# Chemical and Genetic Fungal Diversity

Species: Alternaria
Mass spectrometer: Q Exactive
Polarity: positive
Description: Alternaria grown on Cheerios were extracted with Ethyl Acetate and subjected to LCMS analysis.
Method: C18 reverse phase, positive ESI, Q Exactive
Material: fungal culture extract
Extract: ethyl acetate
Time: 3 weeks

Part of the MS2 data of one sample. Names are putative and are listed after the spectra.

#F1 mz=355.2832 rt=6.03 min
+++, >33%: 67.0542 [C5H7+] 69.0698 [C5H9+] 81.0697 [C6H9+] 83.0853 [C6H11+] 95.0853 [C7H11+] 109.1009 [C8H13+] 121.1009 123.1165 [C9H15+] 245.2257 [C18H29+] 263.2362 [C18H31O+ (loss of C3H8O3)] 337.2726 [C21H37O3+ (loss of H2O)]
++, 8-33%: 55.0544 [C4H7+] 57.0336 [C3H5O+] 57.0700 [C4H9+] 79.0540 [C6H7+] 93.0696 [C7H9+] 97.0646 [C6H9O+] 97.1009 [C7H13+] 105.0696 [C8H9+] 107.0853 [C8H11+] 111.1165 [C8H15+] 119.0853 [C9H11+] 133.1009 [C10H13+] 135.1165 [C10H15+] 137.1322 [C10H17+] 147.1164 [C11H15+] 149.1320 [C11H17+] 151.1478 [C11H19+] 161.1320 [C12H17+] 163.1476 [C12H19+] 165.1634 [C12H21+] 175.1477 [C13H19+] 189.1633 [C14H21+] 246.2291 264.2400 355.2835 [C21H39O4+ (precursor)]
#F2 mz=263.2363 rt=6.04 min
+++, >33%: 67.0542 [C5H7+] 81.0697 [C6H9+] 95.0852 [C7H11+] 109.1009 [C8H13+] 245.2257 [C18H29+ (loss of H2O)] 263.2362 [C18H31O+ (precursor)]
++, 8-33%: 55.0544 [C4H7+] 57.0700 [C4H9+] 69.0698 [C5H9+] 71.0854 [C5H11+] 79.0540 [C6H7+] 83.0853 [C6H11+] 91.0540 [C7H7+] 93.0696 [C7H9+] 97.0645 [C6H9O+] 97.1009 [C7H13+] 99.0802 [C6H11O+] 107.0852 [C8H11+] 119.0852 [C9H11+] 121.1008 123.1164 [C9H15+] 133.1008 [C10H13+] 135.1164 [C10H15+] 137.1321 [C10H17+] 147.1164 [C11H15+] 149.1320 [C11H17+] 151.1476 [C11H19+] 161.1320 [C12H17+] 163.1476 [C12H19+] 165.1633 [C12H21+ (loss of C6H10O)] 175.1477 [C13H19+ (loss of C5H12O)]
+, <8%: 85.1009 [C6H13+] 105.0696 [C8H9+] 111.0801 [C7H11O+] 179.1789 [C13H23+ (loss of C5H8O)] 189.1632 [C14H21+ (loss of C4H10O)]
#F3 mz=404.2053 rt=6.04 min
+++, >33%: 81.0697 [C6H9+] 95.0852 [C7H11+] 109.1010 [C8H13+] 121.1008 135.0801 [C9H11O+] 149.0593 [C9H9O2+]
++, 8-33%: 55.0544 [C4H7+] 67.0542 [C5H7+] 69.0698 [C5H9+] 69.9612 69.9654 71.0490 [C4H7O+] 83.0852 [C6H11+] 93.0696 [C7H9+] 97.0646 [C6H9O+] 97.1008 [C7H13+] 105.0698 [C8H9+] 107.0853 [C8H11+] 119.0852 [C9H11+] 123.0798 [C8H11O+] 123.1165 [C9H15+] 133.1008 [C10H13+] 135.1165 [C10H15+] 145.1006 [C11H13+] 147.1162 [C11H15+] 149.1324 [C11H17+] 151.1112 [C10H15O+] 159.1165 [C12H15+] 161.1321 [C12H17+] 187.1476 [C14H19+] 191.1059 [C12H15O2+] 359.2932 367.2599
+, <8%: 86.0597 111.0801 [C7H11O+] 173.1322 [C13H17+]

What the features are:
F1 (355.2832): The ion is C21H39O4+.
F2 (263.2363): The ion is C18H31O+. Class: Fatty Acyls.
F3 (404.2053): Tentative composition C22H30NO6+.
